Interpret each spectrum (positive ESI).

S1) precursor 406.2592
strong (>30%): 148.0606 [C5H10NO4+] 130.0501 [C5H8NO3+] 259.2061 [C18H27O+ (loss of C5H9NO4)] 84.0446 [C4H6NO+]
medium (5-30%): 102.0551 [C4H8NO2+] 161.1327 [C12H17+] 175.1483 [C13H19+] 241.1954 [C18H25+ (loss of C5H11NO5)] 406.2596 [precursor] 147.1170 [C11H15+]
What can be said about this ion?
Level 3: related to FA 16:3 amide of glutamic acid, with +C2H2 (+26.0157 Da). So [M+H]+ of C23H35NO5. Probably C2H2 more (two carbons and a double bond); the site is not known. It comes off at 6.1 min.

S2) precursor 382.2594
strong (>30%): 148.0606 [C5H10NO4+] 130.0501 [C5H8NO3+] 84.0446 [C4H6NO+]
medium (5-30%): 102.0551 [C4H8NO2+] 95.0856 [C7H11+] 81.0701 [C6H9+] 67.0547 [C5H7+] 217.1958 [C16H25+ (loss of C5H11NO5)] 109.1012 [C8H13+] 235.2051 [C16H27O+ (loss of C5H9NO4)]
What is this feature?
Ion C21H36NO5+, likely [M+H]+ of C21H35NO5; structure open. Likely class: Carboxylic acids and derivatives. It comes off at 6.1 min.

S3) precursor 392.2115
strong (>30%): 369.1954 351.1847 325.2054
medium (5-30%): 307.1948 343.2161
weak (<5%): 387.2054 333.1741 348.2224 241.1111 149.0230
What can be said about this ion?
No annotation. It comes off at 6.2 min.

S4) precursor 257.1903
strong (>30%): 257.1903 [precursor] 145.1015 [C11H13+ (loss of C7H12O)]
medium (5-30%): 140.0683 143.0857 [C11H11+ (loss of C7H14O)] 131.0857 [C10H11+ (loss of C8H14O)] 239.1798 [C18H23+ (loss of H2O)] 189.1279 [C13H17O+ (loss of C5H8)] 183.1170 [C14H15+ (loss of C4H10O)] 67.0546 [C5H7+ (loss of C13H18O)] 171.1170 [C13H15+ (loss of C5H10O)]
Which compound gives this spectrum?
Composition C18H25O+; not identified further. It comes off at 6.2 min.

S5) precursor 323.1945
strong (>30%): 323.1944 [precursor]
medium (5-30%): 169.0586 [C5H10N2NaO3+ (loss of C10H18O)] 151.0480 [C5H8N2NaO2+ (loss of C10H20O2)] 152.0320 [C5H7NNaO3+ (loss of C10H21NO)] 306.1677 [C15H25NNaO4+ (loss of NH3)]
weak (<5%): 300.1553 123.0529 [C4H8N2NaO+] 300.1211 95.0855 124.0368 [C4H7NNaO2+ (loss of C11H21NO2)]
What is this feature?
Level 3: related to the [M+Na]+ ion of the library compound, CCCC(=O)NC(CCC(N)=O)C(=O)O, with +C6H12 (+84.0939 Da). So [M+Na]+ of C15H28N2O4. The formula is firmer than the structure. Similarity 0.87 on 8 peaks. It comes off at 6.2 min.

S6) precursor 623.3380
strong (>30%): 623.3384 [precursor]
medium (5-30%): 313.1765 [C15H25N2O5+] 355.1869 106.0628 [C5H9NNa+] 120.0812 [C8H10N+] 223.1065 323.2061 123.0058 [C4H4NaO3+] 123.0892 [C5H12N2Na+] 523.3231
Best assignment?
Ion C27H48N6NaO9+, likely [M+Na]+ of C27H48N6O9; structure open. Likely class: Macrolactams. It comes off at 6.2 min.
Possible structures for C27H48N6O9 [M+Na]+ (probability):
- deferrioxamine E, O=C1CCC(O)=NCCCCCN(O)C(=O)CCC(O)=NCCCCCN(O)C(=O)CCC(O)=NCCCCCN1O 30%
- O=C1CCC(=O)N(O)CCCCCNC(=O)CCC(=O)N(O)CCCCCN(O)C(=O)CCC(=O)NCCCCCN1 (in silico) 3%
- O=C1CCC(=O)NCC(O)CCCN(O)C(=O)CCC(=O)NCCCCCN(O)C(=O)CCC(=O)NCCCCCN1 (in silico) 3%
- none of these 64%

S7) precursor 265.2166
strong (>30%): 81.0701 [C6H9+ (loss of C11H20O2)] 95.0856 [C7H11+ (loss of C10H18O2)] 67.0546 [C5H7+ (loss of C12H22O2)] 109.1013 [C8H13+ (loss of C9H16O2)] 123.1169 [C9H15+ (loss of C8H14O2)] 265.2165 [precursor]
medium (5-30%): 137.1326 [C10H17+ (loss of C7H12O2)] 107.0856 [C8H11+ (loss of C9H18O2)] 135.1169 [C10H15+ (loss of C7H14O2)] 121.1013 [C9H13+ (loss of C8H16O2)]
Identity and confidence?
Composition C17H29O2+; not identified further. It comes off at 6.1 min.

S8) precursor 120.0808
strong (>30%): 120.0809 [precursor]
medium (5-30%): 103.0543 [C8H7+ (loss of NH3)] 92.0496 [C6H6N+ (loss of C2H4)] 93.0700 [C7H9+ (loss of HCN)]
weak (<5%): 92.0577 91.0544 [C7H7+ (loss of CH3N)] 65.0390 [C5H5+ (loss of C3H5N)] 95.0492 118.0722 118.0651
Which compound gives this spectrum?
Composition C8H10N+; not identified further. Likely class: Organonitrogen compounds. It comes off at 6.1 min.

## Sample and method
Study organism: Bacteria
MS platform: Q Exactive
Sample metadata: strain: JB182
Data set: Cheese culture extracts 20190516
Accession: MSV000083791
